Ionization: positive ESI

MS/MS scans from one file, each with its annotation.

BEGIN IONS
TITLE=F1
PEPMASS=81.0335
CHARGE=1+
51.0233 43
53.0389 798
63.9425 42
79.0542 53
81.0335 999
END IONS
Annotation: Composition C5H5O+; not identified further. Confidence 1.00.
Peak formulas, by exact mass: 81.0335 precursor | 53.0389 C4H5+ | 51.0233 C4H3+

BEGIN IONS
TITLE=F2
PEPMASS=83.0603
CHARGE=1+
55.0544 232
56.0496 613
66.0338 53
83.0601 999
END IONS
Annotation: Ion C4H7N2+, likely [M+H]+ of C4H6N2; structure open. Confidence 0.93.
Peak formulas, by exact mass: 83.0601 precursor | 66.0338 C4H4N+ | 56.0496 C3H6N+
Structure candidates for C4H6N2 [M+H]+, most likely first: Fomepizole, Cc1cn[nH]c1 0.35 | 4-methylimidazole, Cc1cnc[nH]1 0.05 | N-methylpyrazole, Cn1cccn1 0.04 | 5-methyl-1H-pyrazole, Cc1ccn[nH]1 0.03 | 1-Methylimidazole, Cn1ccnc1 0.03 | none of these 0.50

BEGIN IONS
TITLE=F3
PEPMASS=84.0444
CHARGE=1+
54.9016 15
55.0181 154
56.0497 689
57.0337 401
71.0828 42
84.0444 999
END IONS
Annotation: Ion C4H6NO+, likely [M+H]+ of C4H5NO; structure open. Confidence 0.92.
Peak formulas, by exact mass: 84.0444 precursor | 57.0337 C3H5O+ | 56.0497 C3H6N+ | 55.0181 C3H3O+
Structure candidates for C4H5NO [M+H]+, most likely first: 1-azabicyclo[2.1.0]pentan-5-one, O=C1C2CCN12 0.13 | 1-(2H-azirin-3-yl)ethanone, CC(=O)C1=NC1 0.05 | none of these 0.82

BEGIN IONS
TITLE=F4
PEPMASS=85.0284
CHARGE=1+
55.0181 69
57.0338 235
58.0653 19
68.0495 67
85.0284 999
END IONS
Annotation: Composition C4H5O2+; not identified further. Confidence 1.00.
Peak formulas, by exact mass: 85.0284 precursor | 57.0338 C3H5O+ | 55.0181 C3H3O+

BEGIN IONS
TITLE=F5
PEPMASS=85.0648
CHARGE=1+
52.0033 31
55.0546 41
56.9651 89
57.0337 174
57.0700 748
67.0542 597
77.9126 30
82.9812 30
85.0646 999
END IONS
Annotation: Composition C5H9O+; not identified further. Confidence 1.00.
Peak formulas, by exact mass: 85.0646 precursor | 67.0542 C5H7+ | 57.0700 C4H9+ | 57.0337 C3H5O+ | 55.0546 C4H7+
Structure candidates, most likely first: 3-Hydroxy-2-pentanone, CCC(O)C(C)=O as [M+H-H2O]+ 0.16 | 3-Methyl-2-butenal, CC(C)=CC=O as [M+H]+ 0.03 | Ethyl vinyl ketone, C=CC(=O)CC as [M+H]+ 0.03 | pent-3-en-2-one, CC=CC(C)=O as [M+H]+ 0.03 | none of these 0.75

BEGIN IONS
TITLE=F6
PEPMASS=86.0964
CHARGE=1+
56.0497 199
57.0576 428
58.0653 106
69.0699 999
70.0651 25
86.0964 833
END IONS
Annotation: Ion C5H12N+, likely [M+H]+ of C5H11N; structure open. Confidence 0.82.
Peak formulas, by exact mass: 86.0964 precursor | 69.0699 C5H9+ | 58.0653 C3H8N+ | 56.0497 C3H6N+

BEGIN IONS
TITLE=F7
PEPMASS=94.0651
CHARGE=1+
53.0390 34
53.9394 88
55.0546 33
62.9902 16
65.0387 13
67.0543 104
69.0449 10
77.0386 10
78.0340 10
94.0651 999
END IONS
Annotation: Composition C6H8N+; not identified further. Confidence 1.00.
Peak formulas, by exact mass: 94.0651 precursor | 78.0340 C5H4N+ | 77.0386 C6H5+ | 67.0543 C5H7+ | 65.0387 C5H5+ | 55.0546 C4H7+ | 53.0390 C4H5+

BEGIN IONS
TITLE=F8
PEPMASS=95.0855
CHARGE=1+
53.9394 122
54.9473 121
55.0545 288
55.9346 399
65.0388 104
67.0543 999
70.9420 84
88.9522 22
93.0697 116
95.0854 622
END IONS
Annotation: Composition C7H11+; not identified further. Confidence 0.99.
Peak formulas, by exact mass: 95.0854 precursor | 67.0543 C5H7+ | 65.0388 C5H5+ | 55.0545 C4H7+
